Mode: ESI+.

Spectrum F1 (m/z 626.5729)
strong (>30%): 591.536 [C38H71O4+ loss of H2O + NH3] 327.290 [C20H39O3+] 339.290 [C21H39O3+] 626.572 [C38H76NO5+ (precursor)]
medium (5-30%): 313.275 [C19H37O3+] 353.306 [C22H41O3+] 609.544 [C38H73O5+ loss of NH3] 341.304 [C21H41O3+]
weak (<5%): 325.276 [C20H37O3+] 367.319 299.260 355.322 271.263 265.252
Result: [M+NH4]+ of DG 35:1, C38H72O5 (rule-based lipid annotation). Retention time: 8.2 min.

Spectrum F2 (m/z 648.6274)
strong (>30%): 630.618 [C42H80NO2+ loss of H2O]
medium (5-30%): 631.622 262.253 [C18H32N+] 648.630 [C42H82NO3+ (precursor)] 264.269 [C18H34N+] 612.606 [C42H78NO+ loss of 2 H2O] 280.263 [C18H34NO+]
weak (<5%): 263.256 265.272 282.279 250.253 600.605 613.612 252.268 631.544
Result: Ion C42H82NO3+, likely [M+H]+ of C42H81NO3; structure open. Class: Sphingolipids. Retention time: 8.5 min.

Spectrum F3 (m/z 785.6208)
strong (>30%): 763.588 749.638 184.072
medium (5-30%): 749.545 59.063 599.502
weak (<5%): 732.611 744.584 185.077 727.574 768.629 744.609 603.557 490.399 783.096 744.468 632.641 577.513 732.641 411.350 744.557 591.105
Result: Unknown. Retention time: 8.9 min.

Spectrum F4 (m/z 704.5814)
strong (>30%): 704.584 [C43H78NO6+ (precursor)] 407.317 [C25H43O4+]
medium (5-30%): 599.504 [C39H67O4+ loss of C4H11NO2] 409.332 [C25H45O4+] 405.301 [C25H41O4+] 687.557 [C43H75O6+ loss of NH3]
weak (<5%): 261.221 [C18H29O+] 381.301 [C23H41O4+] 263.238 [C18H31O+] 669.546 [C43H73O5+ loss of H2O + NH3] 433.331 313.273 184.072 392.293 702.361 265.254 571.471 243.211 317.250 431.316 525.468 149.133
Result: [M+NH4]+ of TG 40:4, C43H74O6 (rule-based lipid annotation). Retention time: 8.3 min.

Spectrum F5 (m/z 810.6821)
strong (>30%): 810.682 [C48H92NO8+ (precursor)] 630.618 [C42H80NO2+ loss of C6H12O6]
medium (5-30%): 648.630 [C42H82NO3+ loss of C6H10O5] 264.269 [C18H34N+] 632.635 [C42H82NO2+ loss of C6H10O6] 618.619 [C41H80NO2+ loss of C7H12O6]
weak (<5%): 252.269 [C17H34N+] 384.385 [C24H50NO2+] 808.120 282.280 [C18H36NO+] 184.073 366.374 247.242 769.590 792.672 444.333 628.625 616.178
Result: Head-group and chain ions give hexosylceramide: HexCer 18:1;O2/24:1, C48H91NO8, [M+H]+. Double-bond positions are not determined. Retention time: 8.2 min.

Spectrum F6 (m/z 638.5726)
strong (>30%): 603.536 [C39H71O4+ loss of H2O + NH3] 339.291 [C21H39O3+] 638.573 [C39H76NO5+ (precursor)]
medium (5-30%): 341.306 [C21H41O3+] 337.275 [C21H37O3+] 621.547 [C39H73O5+ loss of NH3]
weak (<5%): 313.275 365.305 263.238 265.254 601.631
Result: DG 36:2, C39H72O5, [M+NH4]+; diacylglycerol by its class-specific fragments. Retention time: 8.0 min.

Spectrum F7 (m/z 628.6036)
strong (>30%): 628.603 [C42H78NO2+ (precursor)]
medium (5-30%): 262.253 [C18H32N+] 264.268 [C18H34N+] 610.591 [C42H76NO+ loss of H2O]
weak (<5%): 593.535 250.251 626.618 598.592 [C41H76NO+ loss of CH2O] 593.555 252.269 [C17H34N+] 280.270 314.281 315.272 329.297 340.303 328.292 280.256 355.320 262.219 341.318 282.282 149.134
Result: Ion formula C42H78NO2+; adduct and structure open. Retention time: 8.1 min.

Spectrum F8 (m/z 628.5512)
strong (>30%): 628.552 [C37H74NO6+ (precursor)] 355.285 [C21H39O4+] 523.473 [C33H63O4+ loss of C4H11NO2]
medium (5-30%): 383.317 [C23H43O4+] 551.504 [C35H67O4+ loss of C2H7NO2]
weak (<5%): 239.237 211.206 327.253
Result: Ion formula C37H74NO6+; adduct and structure open. Class: Glycerolipids. Retention time: 8.3 min.

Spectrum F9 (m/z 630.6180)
strong (>30%): 630.618 [C42H80NO2+ (precursor)]
medium (5-30%): 264.269 [C18H34N+] 262.254 [C18H32N+] 612.607 [C42H78NO+ loss of H2O]
weak (<5%): 217.018 282.279 [C18H36NO+] 280.264 [C18H34NO+] 600.607 [C41H78NO+ loss of CH2O] 428.426 [C30H54N+] 250.254 [C17H32N+] 411.397 252.268 [C17H34N+] 411.050 407.314 628.626 368.389
Result: Ion formula C42H80NO2+; adduct and structure open. Class: Sphingolipids. Retention time: 8.5 min.

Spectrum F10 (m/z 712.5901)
strong (>30%): 688.588 688.201 712.599 671.563 [C43H75O5+ loss of C2H3N] 367.322 [C23H43O3+] 653.551 [C43H73O4+ loss of C2H5NO] 341.306 [C21H41O3+]
medium (5-30%): 387.291 [C25H39O3+] 439.343 [C26H47O5+] 339.292 [C24H37N+•] 695.560 [C45H75O5+ loss of NH3] 389.301 431.088 551.506 433.082 677.554 [C45H73O4+ loss of H2O + NH3] 313.250 361.026 678.562 385.273 [C25H37O3+] 432.092
weak (<5%): 311.237 [C22H31O+]
Result: Formula only (level 4): ion C45H78NO5+; adduct uncertain. Retention time: 8.0 min.

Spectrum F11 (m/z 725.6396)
strong (>30%): 577.520 [C37H69O4+ loss of C6H16N2O2] 437.362 [C27H49O4+] 710.631 411.347 [C25H47O4+] 725.641 [C43H85N2O6+ (precursor)]
medium (5-30%): 549.488 [C35H65O4+ loss of C8H20N2O2] 59.063 439.379 [C27H51O4+]
weak (<5%): 265.252 605.549 465.397 239.239 409.333 521.465 627.532 575.701 693.610 313.273
Result: Ion formula C43H85N2O6+; adduct and structure open. Another ion of the same compound would help confirm this. Retention time: 9.1 min.

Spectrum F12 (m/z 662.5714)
strong (>30%): 313.274 [C19H37O3+] 551.505 [C35H67O4+ loss of C6H9NO] 662.572 [C41H76NO5+ (precursor)] 645.544 [C41H73O5+ loss of NH3] 627.537 [C41H71O4+ loss of H2O + NH3]
medium (5-30%): 389.306 [C25H41O3+] 339.290 [C21H39O3+] 363.290 [C23H39O3+] 586.543 [C35H72NO5+ loss of C6H4] 315.268 [C22H35O+]
weak (<5%): 257.249 337.275 297.259 239.237 289.254 365.306 569.519 367.322 312.291 271.241 217.195 335.256
Result: DG 38:4, C41H72O5, [M+NH4]+; diacylglycerol by its class-specific fragments. Sum composition; the individual chains are not resolved. Retention time: 7.8 min.

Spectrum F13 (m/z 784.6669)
strong (>30%): 766.658 [C46H88NO7+ loss of H2O] 604.604 [C40H78NO2+ loss of C6H12O6] 784.663 [C46H90NO8+ (precursor)]
medium (5-30%): 264.269 [C18H34N+] 586.593 [C40H76NO+ loss of C6H14O7] 622.614 [C40H80NO3+ loss of C6H10O5] 184.073 718.574
weak (<5%): 282.280 588.610 574.592 252.269 313.275
Result: Ion C46H90NO8+, likely [M+H]+ of C46H89NO8; structure open. Class: Sphingolipids. Retention time: 7.9 min.

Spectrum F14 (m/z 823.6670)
strong (>30%): 823.668 [C46H93N2NaO6P+ (precursor)]
medium (5-30%): 764.596 [C43H84NNaO6P+ loss of C3H9N] 640.601
weak (<5%): 804.693 804.557 821.067 684.205
Result: [M+Na]+ of SM 41:1;O2, C46H93N2O6P. Retention time: 8.1 min.

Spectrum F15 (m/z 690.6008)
strong (>30%): 656.574 [C43H76O4+•] 690.606 [C43H80NO5+ (precursor)] 619.528 [C39H71O5+ loss of C4H9N] 673.576 [C43H77O5+ loss of NH3] 341.306 [C21H41O3+] 551.498
medium (5-30%): 389.308 579.536 [C37H71O4+ loss of C6H9NO] 383.310 382.305 655.568 [C43H75O4+ loss of H2O + NH3] 384.320 315.269 [C22H35O+] 385.323 381.300 [C23H41O4+] 550.488
weak (<5%): 297.259 [C22H33+] 357.288 356.291 410.336 580.544 217.196
Result: Level 3: DG 18:0_22:4 | C43H76O5 | [M+NH4]+. Retention time: 8.4 min.

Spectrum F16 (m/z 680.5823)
strong (>30%): 575.504 [C37H67O4+ loss of C4H11NO2] 407.316 [C25H43O4+] 680.583 [C41H78NO6+ (precursor)] 383.317 [C23H43O4+]
medium (5-30%): 670.613 409.333 [C25H45O4+] 263.238 [C18H31O+] 381.301 [C23H41O4+]
weak (<5%): 379.286 [C23H39O4+] 663.556 603.535 239.238 678.432 245.227 631.569 573.691 406.037 313.275 71.052
Result: Ion C41H78NO6+, likely [M+NH4]+ of C41H74O6; structure open. Class: Glycerolipids. Retention time: 8.5 min.

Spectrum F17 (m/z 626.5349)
strong (>30%): 591.497 [C37H67O5+ loss of H2O + NH3] 626.536 [C37H72NO6+ (precursor)] 353.269 [C21H37O4+] 355.285 [C21H39O4+]
medium (5-30%): 521.457 [C33H61O4+ loss of C4H11NO2] 549.488 [C35H65O4+ loss of C2H7NO2] 381.300 [C23H41O4+] 383.316 [C23H43O4+] 313.274 [C19H37O3+]
weak (<5%): 327.254 551.502 409.332 237.220 609.513 239.238
Result: Ion C37H72NO6+, likely [M+NH4]+ of C37H68O6; structure open. Class: Glycerolipids. Retention time: 7.9 min.

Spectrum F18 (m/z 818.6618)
strong (>30%): 794.688 184.073 [C5H15NO4P+]
medium (5-30%): 264.269 [C18H34N+] 185.076 760.584 [C42H83NO8P+ loss of C4H10] 186.078 614.624 [C42H80NO+] 632.635 [C42H82NO2+ loss of C4H11O6P]
weak (<5%): 616.639 [C42H82NO+] 816.120
Result: [M+H]+ of PC 38:0, C46H92NO8P (rule-based lipid annotation). Sum composition; the individual chains are not resolved. Retention time: 8.4 min.

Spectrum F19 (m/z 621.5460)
strong (>30%): 621.546 [C39H73O5+ (precursor)] 603.537 [C39H71O4+ loss of H2O] 339.291 [C21H39O3+] 387.290
medium (5-30%): 265.255
weak (<5%): 529.501 264.271 604.539 247.242 585.587 341.307 313.273 603.044 427.012 445.021 586.541 365.304 149.132 338.227 547.518 262.253
Result: Ion C39H73O5+, likely [M+H]+ of C39H72O5; structure open. Class: Glycerolipids. Retention time: 8.0 min.

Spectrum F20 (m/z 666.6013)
strong (>30%): 631.565 [C41H75O4+ loss of H2O + NH3] 604.603 [C40H78NO2+ loss of CH2O3] 666.603 [C41H80NO5+ (precursor)] 367.321 [C23H43O3+] 339.290 [C21H39O3+] 264.269 [C18H34N+]
medium (5-30%): 622.613 [C40H80NO3+ loss of CO2] 649.577 [C41H77O5+ loss of NH3] 586.593 [C40H76NO+ loss of CH4O4] 341.306 [C21H41O3+] 365.307 [C23H41O3+] 282.279 [C18H36NO+]
weak (<5%): 252.268 337.275 574.591 393.337 648.633 551.501 369.335 313.275 293.282 395.351
Result: Ion formula C41H80NO5+; adduct and structure open. Class: Glycerolipids. Retention time: 8.5 min.

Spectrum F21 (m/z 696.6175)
strong (>30%): 696.614 [C42H82NO6+ (precursor)] 549.487 [C35H65O4+ loss of C7H17NO2] 423.348 [C26H47O4+] 577.519 [C37H69O4+ loss of C5H13NO2] 397.331 [C24H45O4+]
medium (5-30%): 591.535 [C38H71O4+ loss of C4H11NO2] 409.332 [C25H45O4+]
weak (<5%): 395.314 678.675 563.505 [C36H67O4+ loss of C6H15NO2] 581.539 383.316 [C23H43O4+] 411.345 425.365 265.254 605.543 437.359 679.588 369.351 549.559 239.237 369.297
Result: Level 3: TG 39:1 | C42H78O6 | [M+NH4]+. Retention time: 9.0 min.

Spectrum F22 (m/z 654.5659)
strong (>30%): 654.567 [C39H76NO6+ (precursor)] 381.301 [C23H41O4+] 549.489 [C35H65O4+ loss of C4H11NO2] 383.316 [C23H43O4+]
medium (5-30%): 355.285 [C21H39O4+] 577.520 [C37H69O4+ loss of C2H7NO2] 409.332 [C25H45O4+] 632.636
weak (<5%): 264.270 [C18H34N+] 521.456 637.544 239.237 237.222 265.253 652.503 614.625
Result: [M+NH4]+ of TG 36:1, C39H72O6 (rule-based lipid annotation). Only the total of carbons and double bonds is known. Retention time: 8.3 min.

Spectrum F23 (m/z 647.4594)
strong (>30%): 647.458 [C42H64O3P+ (precursor)]
medium (5-30%): 441.292 347.178 591.397 [C38H56O3P+ loss of C4H8] 645.417
weak (<5%): 625.520 291.116 385.230 147.117 [C11H15+] 235.053 [C12H12O3P+] 403.241 [C24H36O3P+] 423.209 [C26H32O3P+] 189.164 [C14H21+] 535.333 [C34H48O3P+ loss of C8H16] 479.270 [C30H40O3P+ loss of C12H24] 329.168 367.147
Result: Ion C42H64O3P+, likely [M+H]+ of C42H63O3P; structure open. Class: Benzene and substituted derivatives. Retention time: 9.0 min.
Ranked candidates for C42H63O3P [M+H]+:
- Irgafos 168, CC(C)(C)c1ccc(OP(Oc2ccc(C(C)(C)C)cc2C(C)(C)C)Oc2ccc(C(C)(C)C)cc2C(C)(C)C)c(C(C)(C)C)c1, p=40%
- tris(3,5-ditert-butylphenyl) phosphite, CC(C)(C)c1cc(OP(Oc2cc(C(C)(C)C)cc(C(C)(C)C)c2)Oc2cc(C(C)(C)C)cc(C(C)(C)C)c2)cc(C(C)(C)C)c1, p=3%
- other, p=57%

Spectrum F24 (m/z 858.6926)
strong (>30%): 858.697 [C49H97NO8P+ (precursor)]
medium (5-30%): 184.072 [C9H12O4+•] 797.644 [C47H90O7P+ loss of C2H7NO] 756.612
weak (<5%): 696.685 [C44H90NO4+ loss of C5H7O4P] 778.608 [C46H85NO6P+ loss of C3H12O2] 778.566 678.677 [C44H88NO3+ loss of C5H9O5P] 841.692 778.666 [C44H93NO7P+ loss of C5H4O] 585.452 823.674 656.572 [C39H79NO4P+] 737.516 573.489 411.346 [C25H47O4+] 575.502 [C37H67O4+] 387.290 [C25H39O3+] 797.539 797.513 855.982 797.727
Result: PC 41:1, C49H96NO8P, [M+H]+; phosphatidylcholine by its class-specific fragments. Sum composition; the individual chains are not resolved. Retention time: 8.8 min.

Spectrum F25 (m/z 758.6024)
strong (>30%): 184.073 [C5H15NO4P+] 339.290 [C21H39O3+] 420.325 [C22H47NO4P+]
medium (5-30%): 617.589 [C41H77O3+ loss of C2H8NO4P] 692.665 367.321 [C23H43O3+] 593.597 392.293 [C20H43NO4P+] 756.187
weak (<5%): 577.516 462.299 [C23H45NO6P+] 310.311 [C20H40NO+] 395.353 [C25H47O3+]
Result: Ion formula C43H85NO7P+; adduct and structure open. Class: Glycerophospholipids. Retention time: 8.2 min.

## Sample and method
Organism: Rattus norvegicus
Preparation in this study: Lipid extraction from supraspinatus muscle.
Health: rotator cuff tear
Material: supraspinatus muscle
Time: 30 days after surgery
Setting: left shoulder
Study: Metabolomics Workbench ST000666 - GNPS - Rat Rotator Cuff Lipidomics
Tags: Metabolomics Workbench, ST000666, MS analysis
